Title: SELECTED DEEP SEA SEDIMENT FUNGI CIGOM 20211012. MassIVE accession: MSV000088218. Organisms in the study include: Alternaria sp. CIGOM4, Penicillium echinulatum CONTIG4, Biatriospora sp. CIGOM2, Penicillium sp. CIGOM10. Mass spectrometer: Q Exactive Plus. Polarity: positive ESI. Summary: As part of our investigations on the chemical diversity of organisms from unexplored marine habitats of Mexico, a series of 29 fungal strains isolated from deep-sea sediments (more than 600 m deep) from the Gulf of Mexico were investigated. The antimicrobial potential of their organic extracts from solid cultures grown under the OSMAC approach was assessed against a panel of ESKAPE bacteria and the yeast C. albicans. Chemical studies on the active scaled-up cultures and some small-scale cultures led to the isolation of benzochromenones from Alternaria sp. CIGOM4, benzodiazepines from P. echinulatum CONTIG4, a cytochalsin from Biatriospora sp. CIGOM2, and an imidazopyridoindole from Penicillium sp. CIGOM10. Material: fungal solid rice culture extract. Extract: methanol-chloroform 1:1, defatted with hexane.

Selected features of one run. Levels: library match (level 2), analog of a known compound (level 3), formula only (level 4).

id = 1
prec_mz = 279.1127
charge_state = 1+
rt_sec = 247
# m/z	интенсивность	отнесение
91.0546	145	C7H7+
120.0445	1000	C7H6NO+
132.0807	215	C9H10N+
134.0963	424
148.0391	99	C8H6NO2+
160.0755	59
203.1793	106
279.1125	771	C17H15N2O2+ (precursor)
END
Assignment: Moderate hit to 3-benzylidene-4-methyl-1H-1,4-benzodiazepine-2,5-dione, CN1C(=O)c2ccccc2NC(=O)C1=Cc1ccccc1; C17H14N2O2 as [M+H]+. The formula is firmer than the structure. (Organoheterocyclic compounds > Benzodiazepines)

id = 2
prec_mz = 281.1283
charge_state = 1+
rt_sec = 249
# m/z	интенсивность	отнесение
91.0546	25	C7H7+ benzyl/tropylium
120.0445	545	C7H6NO+
121.0479	45
134.0963	270	C9H12N+
135.1000	22
148.0390	54	C8H6NO2+
160.0756	36	C10H10NO+
203.1790	60
279.1119	29
281.1280	1000	C17H17N2O2+ (precursor)
END
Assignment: C17H16N2O2, seen as [M+H]+. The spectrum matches cyclopeptine, CN1C(=O)c2ccccc2NC(=O)C1Cc1ccccc1 (MSI level 2). Compound class: Organoheterocyclic compounds / Benzodiazepines.

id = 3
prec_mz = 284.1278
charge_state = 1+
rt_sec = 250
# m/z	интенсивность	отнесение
81.0703	45	C6H9+
105.0338	1000	C7H5O+
106.0370	69
120.0445	60	C7H6NO+
121.0478	45
134.0963	662	C9H12N+
135.0998	76
282.1313	136
END
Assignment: Ion C17H18NO3+, likely [M+H]+ of C17H17NO3; structure open. Estimated probability 0.98.

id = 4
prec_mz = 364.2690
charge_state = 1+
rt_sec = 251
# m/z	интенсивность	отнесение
67.0549	353	C5H7+
71.0862	626	C5H11+
81.0705	437	C6H9+
93.0703	318	C7H9+
95.0859	373	C7H11+
99.0808	1000	C6H11O+
125.0962	778	C8H13O+
133.1008	292	C10H13+
151.1116	553	C10H15O+
161.1324	428	C12H17+
171.1018	456	C9H15O3+
179.1426	295	C12H19O+
189.1121	601	C9H17O4+
277.2157	764
END
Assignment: Ion C18H38NO6+, likely [M+NH4]+ of C18H34O6; structure open. Likely class: Fatty Acyls. Estimated probability 0.92.

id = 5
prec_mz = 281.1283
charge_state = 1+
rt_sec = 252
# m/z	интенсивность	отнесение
91.0546	23	C7H7+ benzyl/tropylium
120.0445	513	C7H6NO+
121.0479	43
134.0963	265	C9H12N+
135.0998	22
148.0392	48	C8H6NO2+
160.0754	34	C10H10NO+
263.1176	25	C17H15N2O+ loss of H2O
279.1126	23
281.1280	1000	C17H17N2O2+ (precursor)
END
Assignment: Level 2: cyclopeptine | C17H16N2O2 | [M+H]+ | CN1C(=O)c2ccccc2NC(=O)C1Cc1ccccc1. (Benzodiazepines)

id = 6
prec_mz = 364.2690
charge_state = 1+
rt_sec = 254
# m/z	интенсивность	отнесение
67.0549	182	C5H7+
73.0290	188	C3H5O2+
81.0703	217	C6H9+
83.0860	207	C6H11+
97.1015	504	C7H13+
99.0807	242	C6H11O+
107.0858	194	C8H11+
109.1012	259	C8H13+
125.0962	1000	C8H13O+
155.1064	328	C9H15O2+
171.1015	518	C9H15O3+
173.1174	272	C9H17O3+
189.1119	790	C9H17O4+
277.2158	575
END
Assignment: Ion C18H38NO6+, likely [M+NH4]+ of C18H34O6; structure open. Estimated probability 0.94.

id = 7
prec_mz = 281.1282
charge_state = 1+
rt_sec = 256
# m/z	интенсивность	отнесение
91.0546	24	C7H7+ benzyl/tropylium
120.0445	551	C7H6NO+
121.0479	42
134.0963	274	C9H12N+
135.0999	26
148.0390	57	C8H6NO2+
160.0754	40	C10H10NO+
281.1280	1000	C17H17N2O2+ (precursor)
END
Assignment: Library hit: cyclopeptine; C17H16N2O2; [M+H]+; CN1C(=O)c2ccccc2NC(=O)C1Cc1ccccc1. Class: Organoheterocyclic compounds / Benzodiazepines.

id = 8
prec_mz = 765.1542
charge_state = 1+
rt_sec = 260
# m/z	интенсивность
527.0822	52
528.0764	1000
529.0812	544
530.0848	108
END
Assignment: Unknown.

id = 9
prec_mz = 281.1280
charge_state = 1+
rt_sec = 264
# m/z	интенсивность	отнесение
91.0545	25	C7H7+ benzyl/tropylium
120.0445	527	C7H6NO+
121.0479	34
134.0963	269	C9H12N+
135.1000	23
148.0392	55	C8H6NO2+
160.0756	35	C10H10NO+
281.1280	1000	C17H17N2O2+ (precursor)
END
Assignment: C17H16N2O2, seen as [M+H]+. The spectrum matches cyclopeptine, CN1C(=O)c2ccccc2NC(=O)C1Cc1ccccc1 (MSI level 2). Class: Organoheterocyclic compounds > Benzodiazepines.

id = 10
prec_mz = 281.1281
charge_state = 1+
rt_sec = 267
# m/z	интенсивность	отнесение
91.0546	34	C7H7+ benzyl/tropylium
120.0445	562	C7H6NO+
121.0478	42
134.0963	270	C9H12N+
148.0392	49	C8H6NO2+
160.0755	35	C10H10NO+
222.0912	24	C15H12NO+ loss of C2H5NO
279.1123	26
281.1280	1000	C17H17N2O2+ (precursor)
END
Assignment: cyclopeptine, C17H16N2O2, [M+H]+, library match (level 2). SMILES CN1C(=O)c2ccccc2NC(=O)C1Cc1ccccc1. Compound class: Organoheterocyclic compounds > Benzodiazepines.

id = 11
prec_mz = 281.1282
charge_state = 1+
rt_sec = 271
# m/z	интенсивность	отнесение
120.0445	571	C7H6NO+
121.0479	37
134.0963	279	C9H12N+
135.0999	23
148.0389	56	C8H6NO2+
160.0756	29	C10H10NO+
281.1280	1000	C17H17N2O2+ (precursor)
END
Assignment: [M+H]+, C17H16N2O2, C1(=O)c2ccccc2NC(=O)C(Cc2ccccc2)N1C, cyclopeptine [level 2]. Compound class: Organoheterocyclic compounds / Benzodiazepines.

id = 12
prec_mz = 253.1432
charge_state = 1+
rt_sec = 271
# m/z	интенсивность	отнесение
81.0704	343	C6H9+
93.0703	207	C7H9+
105.0701	254	C8H9+
120.0445	297
121.1013	180
145.1010	437	C11H13+
147.1167	250	C11H15+
163.1115	1000	C11H15O+ loss of C3H6O3
189.1270	200	C13H17O+ loss of CH2O2 + H2O
195.1376	215	C12H19O2+ loss of C2H2O2
205.1220	182	C13H17O2+ loss of CH4O2
217.1222	168	C14H17O2+ loss of 2 H2O
222.0909	806
235.1329	165	C14H19O3+ loss of H2O
END
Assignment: Composition C14H21O4+; not identified further. Estimated probability 1.00.

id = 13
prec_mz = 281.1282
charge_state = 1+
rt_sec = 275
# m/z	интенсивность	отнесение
91.0547	24	C7H7+ benzyl/tropylium
120.0445	522	C7H6NO+
121.0479	40
134.0963	262	C9H12N+
135.1000	28
148.0390	55	C8H6NO2+
160.0753	23	C10H10NO+
279.1124	25
281.1280	1000	C17H17N2O2+ (precursor)
END
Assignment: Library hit: cyclopeptine; C17H16N2O2; [M+H]+; CN1C(=O)c2ccccc2NC(=O)C1Cc1ccccc1. (Organoheterocyclic compounds > Benzodiazepines)

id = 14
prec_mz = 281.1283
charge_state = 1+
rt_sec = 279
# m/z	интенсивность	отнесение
91.0545	28	C7H7+ benzyl/tropylium
120.0444	515	C7H6NO+
121.0479	43
134.0963	247	C9H12N+
148.0390	49	C8H6NO2+
153.0884	30
160.0755	35	C10H10NO+
279.1562	119
281.1279	1000	C17H17N2O2+ (precursor)
END
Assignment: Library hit: cyclopeptine; C17H16N2O2; [M+H]+; CN1C(=O)c2ccccc2NC(=O)C1Cc1ccccc1. (Benzodiazepines)

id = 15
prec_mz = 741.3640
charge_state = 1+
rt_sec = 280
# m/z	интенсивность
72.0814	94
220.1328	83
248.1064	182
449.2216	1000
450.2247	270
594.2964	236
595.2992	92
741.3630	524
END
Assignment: No annotation.

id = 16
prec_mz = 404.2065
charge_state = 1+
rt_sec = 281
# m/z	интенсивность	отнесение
69.0342	126	C4H5O+
105.0702	1000	C8H9+
106.0735	77
111.0443	48	C6H7O2+
121.0649	495	C8H9O+
129.0546	98	C6H9O3+
132.1018	45
147.0650	87	C6H11O4+
END
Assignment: Ion C22H30NO6+, likely [M+NH4]+ of C22H26O6; structure open. Estimated probability 0.98.
Structure candidates for C22H26O6 [M+NH4]+, most likely first: 47% Cc1ccc(C2OC3COC(c4ccc(C)cc4)OC3C(C(O)CO)O2)cc1; 9% Cc1ccc(C2OCC(C(O)C(O)C3COC(c4ccc(C)cc4)O3)O2)cc1; 4% Cc1ccccc1C1OC2COC(c3ccccc3C)OC2C(C(O)CO)O1; 3% Cc1ccc(C2OCC(C3OC(c4ccc(C)cc4)OC3C(O)CO)O2)cc1; 37% not listed

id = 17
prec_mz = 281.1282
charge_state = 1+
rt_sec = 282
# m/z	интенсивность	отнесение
91.0545	24	C7H7+
97.0286	29
119.0492	209
120.0445	503	C7H6NO+
121.0480	37
134.0963	268	C9H12N+
135.0999	22
148.0390	56	C8H6NO2+
160.0754	34	C10H10NO+
281.1280	1000	C17H17N2O2+ (precursor)
END
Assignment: [M+H]+ of C17H16N2O2. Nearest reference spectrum cyclopeptine, CN1C(=O)c2ccccc2NC(=O)C1Cc1ccccc1; the fit is partial, so an isomer is as likely. Belongs to Benzodiazepines.

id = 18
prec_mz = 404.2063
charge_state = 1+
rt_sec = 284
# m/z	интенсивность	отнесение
69.0342	136	C4H5O+
105.0702	1000	C8H9+
106.0735	76
111.0444	51	C6H7O2+
121.0649	516	C8H9O+
129.0546	85	C6H9O3+
147.0649	82	C6H11O4+
END
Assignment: Ion C22H30NO6+, likely [M+NH4]+ of C22H26O6; structure open. Estimated probability 0.98.
Structure candidates for C22H26O6 [M+NH4]+, most likely first: 47% Cc1ccc(C2OC3COC(c4ccc(C)cc4)OC3C(C(O)CO)O2)cc1; 9% Cc1ccc(C2OCC(C(O)C(O)C3COC(c4ccc(C)cc4)O3)O2)cc1; 4% Cc1ccccc1C1OC2COC(c3ccccc3C)OC2C(C(O)CO)O1; 3% Cc1ccc(C2OCC(C3OC(c4ccc(C)cc4)OC3C(O)CO)O2)cc1; 37% not listed

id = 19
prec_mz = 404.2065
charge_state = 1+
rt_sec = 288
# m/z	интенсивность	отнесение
59.9070	41
69.0342	127	C4H5O+
86.0970	191
105.0702	1000	C8H9+
106.0735	71
111.0443	51	C6H7O2+
119.0493	50	C8H7O+
121.0649	514	C8H9O+
122.0680	43
129.0546	74	C6H9O3+
132.1019	380
147.0651	73	C6H11O4+
END
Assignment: Composition C22H30NO6+; not identified further. Estimated probability 1.00.

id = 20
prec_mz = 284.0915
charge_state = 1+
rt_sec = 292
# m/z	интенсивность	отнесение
105.0337	247	C7H5O+
146.0234	186
224.0702	1000	C14H10NO2+ loss of C2H4O2
225.0736	148
238.0859	59	C15H12NO2+ loss of CH2O2
END
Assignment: Ion C16H14NO4+, likely [M+H]+ of C16H13NO4; structure open. Likely class: Benzene and substituted derivatives. Estimated probability 0.98.

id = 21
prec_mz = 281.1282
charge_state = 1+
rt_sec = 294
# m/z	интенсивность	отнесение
81.0704	24
91.0544	26	C7H7+
95.0860	23
120.0445	520	C7H6NO+
121.0479	43
134.0963	278	C9H12N+
135.0998	23
148.0390	58	C8H6NO2+
160.0755	35	C10H10NO+
210.0907	24
281.1279	1000	C17H17N2O2+ (precursor)
END
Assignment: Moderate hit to cyclopeptine, CN1C(=O)c2ccccc2NC(=O)C1Cc1ccccc1; C17H16N2O2 as [M+H]+. The formula is firmer than the structure. Compound class: Organoheterocyclic compounds > Benzodiazepines.

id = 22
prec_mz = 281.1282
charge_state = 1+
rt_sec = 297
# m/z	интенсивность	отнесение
91.0545	21	C7H7+ benzyl/tropylium
120.0445	534	C7H6NO+
121.0480	31
134.0963	267	C9H12N+
135.0996	21
148.0390	49	C8H6NO2+
160.0756	33	C10H10NO+
281.1280	1000	C17H17N2O2+ (precursor)
END
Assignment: Neutral formula C17H16N2O2 ([M+H]+); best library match cyclopeptine, SMILES CN1C(=O)c2ccccc2NC(=O)C1Cc1ccccc1. Class: Benzodiazepines.

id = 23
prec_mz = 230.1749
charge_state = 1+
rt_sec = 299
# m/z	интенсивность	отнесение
86.0970	396	C5H12N+
114.0915	1000	C6H12NO+
115.0949	59
132.1019	91	C6H14NO2+ loss of C6H10O
135.0440	96
142.0862	160	C7H12NO2+ loss of C5H12O
202.1800	198	C11H24NO2+ loss of CO
END
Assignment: Ion C12H24NO3+, likely [M+H]+ of C12H23NO3; structure open. Likely class: Carboxylic acids and derivatives. Estimated probability 0.99.

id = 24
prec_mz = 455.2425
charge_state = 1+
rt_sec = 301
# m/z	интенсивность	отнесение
219.0654	42	C12H11O4+
231.0648	1000	C13H11O4+
232.0682	130
243.1739	99	C17H23O+
247.0597	263	C13H11O5+
455.2421	64	C27H35O6+ (precursor)
END
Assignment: Composition C27H35O6+; not identified further. Likely class: Naphthopyrans. Estimated probability 0.99.

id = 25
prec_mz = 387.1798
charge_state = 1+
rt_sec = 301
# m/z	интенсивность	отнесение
85.0653	46	C5H9O+
95.0496	46	C6H7O+
105.0702	533	C8H9+
106.0735	43
113.0599	259	C6H9O2+
119.0493	1000	C8H7O+
120.0527	81
121.0649	48	C8H9O+
131.0703	77	C6H11O3+
137.0597	41	C8H9O2+
END
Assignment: Ion C22H27O6+, likely [M+H]+ of C22H26O6; structure open. Likely class: Benzene and substituted derivatives. Estimated probability 0.98.
Structure candidates for C22H26O6 [M+H]+, most likely first: 30% Cc1ccc(C2OC3COC(c4ccc(C)cc4)OC3C(C(O)CO)O2)cc1; 4% Cc1ccc(C2OCC(C(O)C(O)C3COC(c4ccc(C)cc4)O3)O2)cc1; 66% not listed

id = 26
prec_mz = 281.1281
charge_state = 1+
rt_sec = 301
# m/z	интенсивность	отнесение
91.0545	23	C7H7+ benzyl/tropylium
120.0445	562	C7H6NO+
121.0479	43
134.0963	280	C9H12N+
135.0999	23
148.0390	43	C8H6NO2+
160.0755	35	C10H10NO+
281.1280	1000	C17H17N2O2+ (precursor)
END
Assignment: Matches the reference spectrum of cyclopeptine. Formula C17H16N2O2, ion [M+H]+, structure CN1C(=O)c2ccccc2NC(=O)C1Cc1ccccc1. (Organoheterocyclic compounds / Benzodiazepines)

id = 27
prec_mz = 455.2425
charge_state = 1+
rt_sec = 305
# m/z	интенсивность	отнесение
219.0652	47	C12H11O4+
231.0648	1000	C13H11O4+
232.0682	137
243.1741	95	C17H23O+
247.0597	248	C13H11O5+
455.2433	65	C27H35O6+ (precursor)
END
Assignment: Composition C27H35O6+; not identified further. Likely class: Naphthopyrans. Estimated probability 0.99.

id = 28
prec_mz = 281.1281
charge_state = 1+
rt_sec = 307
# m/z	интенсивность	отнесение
91.0546	26	C7H7+ benzyl/tropylium
120.0444	532	C7H6NO+
121.0478	40
134.0963	272	C9H12N+
148.0390	56	C8H6NO2+
160.0753	36	C10H10NO+
281.1279	1000	C17H17N2O2+ (precursor)
END
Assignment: [M+H]+ of cyclopeptine (C17H16N2O2); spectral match. C(c1ccccc1)C1C(=O)Nc2ccccc2C(=O)N1C. (Benzodiazepines)

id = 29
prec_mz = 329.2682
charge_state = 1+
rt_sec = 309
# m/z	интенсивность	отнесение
57.0708	375	C4H9+
69.0706	656	C5H9+
81.0704	553	C6H9+
83.0861	522	C6H11+
95.0860	773	C7H11+
107.0857	472	C8H11+
109.1014	1000	C8H13+
121.1013	402
123.1170	525	C9H15+
135.1167	554
149.1323	441	C11H17+
167.1062	394	C10H15O2+
195.1376	443
233.2260	643	C17H29+ loss of C2H8O4
END
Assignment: Ion C19H37O4+, likely [M+H]+ of C19H36O4; structure open. Estimated probability 0.96.

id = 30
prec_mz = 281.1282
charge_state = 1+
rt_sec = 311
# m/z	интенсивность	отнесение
67.0549	30
81.0704	52
91.0545	24	C7H7+
95.0859	56
99.0809	20
109.1012	27
120.0445	488	C7H6NO+
121.0478	45
123.1168	20
134.0963	244	C9H12N+
148.0391	49	C8H6NO2+
160.0753	36	C10H10NO+
279.2308	25
281.1280	1000	C17H17N2O2+ (precursor)
END
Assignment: Tentative: cyclopeptine (C17H16N2O2, [M+H]+), CN1C(=O)c2ccccc2NC(=O)C1Cc1ccccc1, or a close isomer. Class: Benzodiazepines.
